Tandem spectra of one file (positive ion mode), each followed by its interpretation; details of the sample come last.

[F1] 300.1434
strong (>30%): 121.0648 [C8H9O+] 282.1331 [C14H20NO5+ loss of H2O]
medium (5-30%): 138.0913 [C8H12NO+] 300.1435 [precursor] 93.0699 [C7H9+] 162.0761 [C6H12NO4+] 95.0491 [C6H7O+]
weak (<5%): 150.0914 [C9H12NO+] 264.1225 [C14H18NO4+ loss of 2 H2O] 129.0546 144.0654 103.0540 111.0441
ID: Ion C14H22NO6+, likely [M+H]+ of C14H21NO6; structure open. Estimated probability 0.96. Retention time: 1.8 min.
Candidates for C14H21NO6 [M+H]+, with the chance of each: Oc1ccc(CCNCC2(O)OCC(O)C(O)C2O)cc1 (in silico): 6%; OCC1OC(O)(CNCCc2ccc(O)cc2)C(O)C1O (in silico): 5%; other: 89%

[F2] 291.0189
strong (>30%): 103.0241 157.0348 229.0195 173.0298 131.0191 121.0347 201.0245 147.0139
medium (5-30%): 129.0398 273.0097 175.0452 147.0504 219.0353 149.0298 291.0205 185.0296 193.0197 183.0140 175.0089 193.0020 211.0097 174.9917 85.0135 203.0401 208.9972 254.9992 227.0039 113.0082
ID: Unassigned. Retention time: 2.6 min.

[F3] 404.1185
strong (>30%): 254.0657 [C11H12NO6+]
medium (5-30%): 272.0764 [C11H14NO7+] 236.0551 [C11H10NO5+] 190.0499 [C10H8NO3+] 404.1177 [precursor] 192.0653 [C10H10NO3+] 146.0599 [C9H8NO+] 147.0678 [C9H9NO+•] 208.0601 [C10H10NO4+]
weak (<5%): 162.0556 [C9H8NO2+] 148.0393 [C8H6NO2+]
ID: Ion formula probably C16H22NO11+. Estimated probability 0.87. Retention time: 3.4 min.

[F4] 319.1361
strong (>30%): 319.1363 [precursor]
medium (5-30%): 157.0471 [C5H10NaO4+] 273.0940 [C10H18NaO7+ loss of C2H6O]
weak (<5%): 185.0421 [C6H10NaO5+] 203.0525 [C6H12NaO6+] 280.8297 251.8896 155.0269
ID: Ion C12H24NaO8+, likely [M+Na]+ of C12H24O8; structure open. Estimated probability 0.91. Retention time: 5.3 min.

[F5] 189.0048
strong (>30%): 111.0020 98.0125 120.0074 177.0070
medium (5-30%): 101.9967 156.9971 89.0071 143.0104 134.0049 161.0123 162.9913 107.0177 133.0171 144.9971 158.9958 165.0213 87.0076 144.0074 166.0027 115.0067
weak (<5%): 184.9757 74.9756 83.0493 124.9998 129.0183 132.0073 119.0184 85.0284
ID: Not annotated. Retention time: 5.7 min.

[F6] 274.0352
strong (>30%): 166.0476 [C6H9NNaO3+] 230.0453 [C7H13NNaO4S+ loss of CO2]
medium (5-30%): 274.0355 [precursor] 124.0389 [C6H6NO2+] 84.0809 [C5H10N+] 152.9370 188.0349 [C5H11NNaO3S+ loss of C3H2O3] 142.1891
ID: Ion C8H13NNaO6S+, likely [M+Na]+ of C8H13NO6S; structure open. Likely class: Carboxylic acids and derivatives. Estimated probability 0.94. Retention time: 5.9 min.
Candidates for C8H13NO6S [M+Na]+, with the chance of each: CS(=O)CCC(NC(=O)CC(=O)O)C(=O)O (in silico): 17%; other: 83%

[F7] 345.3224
strong (>30%): 112.1121 [C7H14N+] 129.1386 [C7H17N2+] 345.3228 [precursor] 200.1642 [C11H22NO2+] 84.0808 [C5H10N+]
medium (5-30%): 271.2376 [C15H31N2O2+ loss of C3H10N2] 327.3115 [C18H39N4O+ loss of H2O] 199.1805 [C11H23N2O+]
weak (<5%): 116.0705 [C5H10NO2+] 302.0178 70.0654 72.0812 287.1103
ID: Ion C18H41N4O2+, likely [M+H]+ of C18H40N4O2; structure open. Estimated probability 0.98. Retention time: 6.2 min.
Candidates for C18H40N4O2 [M+H]+, with the chance of each: CCCCCC(O)CC(=O)NCCCNCCCCNCCCN (in silico): 20%; other: 80%

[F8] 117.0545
strong (>30%): 71.0494 [C4H7O+ loss of CH2O2] 73.0286 [C3H5O2+ loss of C2H4O] 99.0441 [C5H7O2+ loss of H2O] 98.9842 71.0131 [C3H3O2+ loss of C2H6O] 117.0549 [precursor]
medium (5-30%): 94.0361 115.0542 72.9373 81.0337 [C5H5O+ loss of 2 H2O] 76.9282 99.0264 93.0368 72.0810 100.0757 77.0422 75.0445 [C3H7O2+ loss of C2H2O] 76.0259 70.0655 71.9296 99.0078 90.9477 107.0524 89.0233 [C3H5O3+ loss of C2H4]
weak (<5%): 74.9311 94.0411 94.9442 80.0323
ID: Ion formula C5H9O3+; adduct and structure open. Estimated probability 1.00. Retention time: 6.4 min.

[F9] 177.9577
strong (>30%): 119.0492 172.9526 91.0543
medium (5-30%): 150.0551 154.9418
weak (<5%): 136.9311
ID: Unknown. Retention time: 6.8 min.

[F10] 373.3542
strong (>30%): 373.3541 [precursor] 112.1121 [C7H14N+] 129.1387 [C7H17N2+]
medium (5-30%): 84.0809 [C5H10N+] 228.1960 [C13H26NO2+] 299.2689 [C17H35N2O2+ loss of C3H10N2] 210.1854
weak (<5%): 72.0811 [C4H10N+] 130.1228 [C7H16NO+] 356.3276 [C20H42N3O2+ loss of NH3] 203.2232
ID: Ion C20H45N4O2+, likely [M+H]+ of C20H44N4O2; structure open. Likely class: Fatty Acyls. Estimated probability 0.99. Retention time: 7.3 min.
Candidates for C20H44N4O2 [M+H]+, with the chance of each: CCCCCC(O)CCCC(=O)NCCCNCCCCNCCCN (in silico): 9%; CCCCCCC(O)CCC(=O)NCCCNCCCCNCCCN (in silico): 6%; other: 85%

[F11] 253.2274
strong (>30%): 182.1540 [C11H20NO+ loss of C4H9N] 72.0810 [C4H10N+] 253.2273 [precursor]
medium (5-30%): 125.0961 [C8H13O+]
ID: Ion formula C15H29N2O+; adduct and structure open. Estimated probability 0.97. Retention time: 7.3 min.

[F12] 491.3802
strong (>30%): 491.3802 [precursor] 84.0809 [C5H10N+] 112.1120 [C7H14N+] 184.1695 [C11H22NO+] 98.0964 [C6H12N+]
medium (5-30%): 129.1386 [C7H17N2+] 455.3590 [C24H47N4O4+ loss of 2 H2O] 255.2427 [C15H31N2O+] 298.2848 [C17H36N3O+] 329.3271 [C18H41N4O+] 473.3696 [C24H49N4O5+ loss of H2O] 185.1283 [C9H17N2O2+] 253.2273 [C15H29N2O+] 203.1392 [C9H19N2O3+] 353.3275 [C20H41N4O+] 70.0654 [C4H8N+] 110.0964 [C7H12N+] 72.0811 [C4H10N+] 284.2694 [C16H34N3O+] 127.1116 [C8H15O+] 437.3484 [C24H45N4O3+ loss of 3 H2O] 210.1854 [C13H24NO+] 202.1070 [C9H16NO4+] 198.1850 [C12H24NO+]
weak (<5%): 221.1496 [C9H21N2O4+] 395.3366 [C22H43N4O2+ loss of C2H8O4] 365.3273 [C21H41N4O+] 127.1227 [C7H15N2+]
ID: Ion C24H51N4O6+, likely [M+H]+ of C24H50N4O6; structure open. Estimated probability 0.93. Retention time: 7.4 min.

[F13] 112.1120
strong (>30%): 112.1121 [precursor] 70.0654 [C4H8N+ loss of C3H6]
medium (5-30%): 84.0809 [C5H10N+ loss of C2H4]
weak (<5%): 71.9405 71.9296 70.9422 89.0023
ID: Ion formula C7H14N+; adduct and structure open. May be an in-source fragment. Estimated probability 1.00. Retention time: 7.4 min.

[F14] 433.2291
strong (>30%): 74.0603 [C3H8NO+] 191.1026 [C7H15N2O4+] 86.0965 [C5H12N+] 215.1392 [C10H19N2O3+] 84.0445 [C4H6NO+] 197.1284 [C10H17N2O2+]
medium (5-30%): 102.0549 [C4H8NO2+] 326.1708 [C15H24N3O5+] 173.0921 [C7H13N2O3+] 397.2077 [C18H29N4O6+ loss of 2 H2O] 243.1337 [C11H19N2O4+] 225.1235 [C11H17N2O3+] 351.2029 84.0808 [C5H10N+] 170.1174 [C9H16NO2+] 70.0654 [C4H8N+] 141.0657 [C6H9N2O2+] 72.0810 [C4H10N+] 152.1068 [C9H14NO+] 191.0597 [C13H7N2+] 129.0658 [C5H9N2O2+] 90.0549 [C3H8NO2+] 112.1119 [C7H14N+] 415.2204 [C18H31N4O7+ loss of H2O] 127.0866 [C6H11N2O+]
weak (<5%): 187.1076 [C8H15N2O3+] 129.1022 [C6H13N2O+] 145.0971 [C6H13N2O2+]
ID: Ion C18H33N4O8+, likely [M+H]+ of C18H32N4O8; structure open. Estimated probability 0.99. Retention time: 7.5 min.

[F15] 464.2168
strong (>30%): 104.0528 [C4H10NS+] 133.0607 [C4H9N2O3+] 86.0965 [C5H12N+] 264.1009 [C9H18N3O4S+] 143.0815 [C6H11N2O2+]
medium (5-30%): 191.0848 87.0553 [C3H7N2O+] 314.1524 [C14H24N3O3S+] 201.1233 [C9H17N2O3+] 219.0799 173.1283 [C8H17N2O2+] 351.1336 [C12H23N4O6S+] 247.0744 183.1129 [C9H15N2O2+] 70.0654 [C4H8N+] 84.0808 [C5H10N+]
ID: Ion C18H34N5O7S+, likely [M+H]+ of C18H33N5O7S; structure open. Likely class: Polypeptides. Estimated probability 0.99. Retention time: 7.5 min.
Candidates for C18H33N5O7S [M+H]+, with the chance of each: CCC(C)C(N)C(=O)NC(CO)C(=O)NC(CCSC)C(=O)NC(CC(N)=O)C(=O)O (in silico): 13%; other: 87%

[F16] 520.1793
strong (>30%): 520.1788 [precursor]
medium (5-30%): 379.0997 [C16H20NaO9+] 70.0654 [C4H8N+] 84.0809 [C5H10N+] 86.0965 [C5H12N+]
weak (<5%): 72.0809 [C4H10N+] 502.1679 [C23H29NNaO10+ loss of H2O] 129.1022 502.2327 84.0445 [C4H6NO+] 110.0714 262.1277 [C11H20NO6+] 187.1076 120.0803 [C8H10N+] 123.1167 [C9H15+] 99.0440 [C5H7O2+] 112.1120 [C7H14N+] 260.1124 [C11H18NO6+] 310.1756 244.1183 [C11H18NO5+] 136.0758 [C8H10NO+] 187.0593 81.0702 102.0914 110.0970
ID: Ion formula C23H31NNaO11+; adduct and structure open. Likely class: Cinnamic acids and derivatives. This ion alone may not settle the call. Estimated probability 0.92. Retention time: 7.8 min.

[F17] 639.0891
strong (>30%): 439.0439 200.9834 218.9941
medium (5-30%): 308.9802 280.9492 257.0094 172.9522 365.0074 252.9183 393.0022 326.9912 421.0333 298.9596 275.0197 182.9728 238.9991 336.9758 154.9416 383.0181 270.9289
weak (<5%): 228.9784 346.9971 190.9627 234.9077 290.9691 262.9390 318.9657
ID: No annotation. Retention time: 7.9 min.

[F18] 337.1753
strong (>30%): 177.0546 [C10H9O3+] 161.1285 [C7H17N2O2+] 145.0284 [C9H5O2+]
medium (5-30%): 130.0862 [C6H12NO2+] 84.0809 [C5H10N+] 337.1754 [precursor] 117.0335 [C8H5O+]
weak (<5%): 200.9833 98.0964 149.0598
ID: Ion C17H25N2O5+, likely [M+H]+ of C17H24N2O5; structure open. Estimated probability 0.93. Retention time: 8.0 min.
Candidates for C17H24N2O5 [M+H]+, with the chance of each: CNC(CCCCNC(=O)C=Cc1ccc(O)c(OC)c1)C(=O)O (in silico): 9%; CNCCCCC(NC(=O)C=Cc1ccc(O)c(OC)c1)C(=O)O (in silico): 6%; other: 85%

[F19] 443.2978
strong (>30%): 443.2976 [precursor] 86.0965 [C5H12N+] 70.0654 [C4H8N+]
medium (5-30%): 175.1191 [C6H15N4O2+] 212.0376 128.1071 [C7H14NO+] 147.0441 [C9H7O2+] 271.1763 [C12H23N4O3+] 116.0706 [C5H10NO2+] 156.1133 [C7H14N3O+] 297.0527 84.0808 [C5H10N+] 72.0811 [C4H10N+] 158.0925 [C6H12N3O2+] 229.1547 [C11H21N2O3+] 85.0284 [C4H5O2+] 215.1400 84.0445 [C4H6NO+] 119.1068 [C6H15O2+] 115.0865 [C5H11N2O+]
weak (<5%): 337.1076 97.0285 [C5H5O2+] 166.0501 [C8H8NO3+] 194.0269 130.0975 145.0495 305.0804 201.1237
ID: Ion C20H39N6O5+, likely [M+H]+ of C20H38N6O5; structure open. Estimated probability 0.93. Retention time: 8.0 min.

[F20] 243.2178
strong (>30%): 243.2178 [precursor] 170.1539 [C10H20NO+ loss of C2H7N3]
medium (5-30%): 169.1699 [C10H21N2+ loss of C2H6N2O] 72.0810 [C4H10N+] 187.1805 [C10H23N2O+ loss of C2H4N2] 212.1757 [C11H22N3O+ loss of CH5N] 226.1923 [C12H24N3O+ loss of NH3] 129.1021 [C6H13N2O+] 99.0804 [C6H11O+] 114.1025 [C5H12N3+]
weak (<5%): 128.1182 [C6H14N3+] 71.0857 [C5H11+] 214.9893 112.1121 [C7H14N+] 128.1071 [C7H14NO+] 115.0865 116.1070
ID: Ion C12H27N4O+, likely [M+H]+ of C12H26N4O; structure open. Estimated probability 0.81. Retention time: 8.1 min.

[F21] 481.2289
strong (>30%): 120.0808 [C8H10N+] 173.1284 [C8H17N2O2+] 281.1128 [C13H17N2O5+]
medium (5-30%): 86.0965 [C5H12N+] 201.1233 [C9H17N2O3+] 87.0553 [C3H7N2O+]
weak (<5%): 137.0598 [C8H9O2+] 119.0491 [C8H7O+] 128.1071
ID: Ion C22H33N4O8+, likely [M+H]+ of C22H32N4O8; structure open. Likely class: Polypeptides. Estimated probability 0.98. Retention time: 8.2 min.
Candidates for C22H32N4O8 [M+H]+, with the chance of each: CC(C)CC(NC(=O)C(N)CO)C(=O)NC(Cc1ccccc1)C(=O)NC(CC(=O)O)C(=O)O (in silico): 15%; CCC(C)C(NC(=O)C(N)CO)C(=O)NC(Cc1ccccc1)C(=O)NC(CC(=O)O)C(=O)O (in silico): 6%; other: 79%

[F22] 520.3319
strong (>30%): 89.0597 [C4H9O2+] 133.0858 [C6H13O3+]
medium (5-30%): 177.1121 [C8H17O4+] 87.0440 [C4H7O2+] 503.3062 [C22H47O12+ loss of NH3] 84.0809
weak (<5%): 131.0702 221.1383
ID: Ion formula C22H50NO12+; adduct and structure open. Likely class: Organooxygen compounds. Estimated probability 0.98. Retention time: 8.3 min.

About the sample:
Organism: Solanum lycopersicum
Mass spectrometer: Q Exactive
Study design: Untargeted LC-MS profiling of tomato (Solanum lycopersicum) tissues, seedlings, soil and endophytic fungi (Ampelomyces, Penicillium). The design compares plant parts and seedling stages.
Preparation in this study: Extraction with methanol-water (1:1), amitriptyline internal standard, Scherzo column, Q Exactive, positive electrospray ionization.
Extract: methanol-water (1:1)
Time: 48h
Method: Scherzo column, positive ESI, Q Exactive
Material: Seedling
Title: Tomato Endophyte Positive Mode
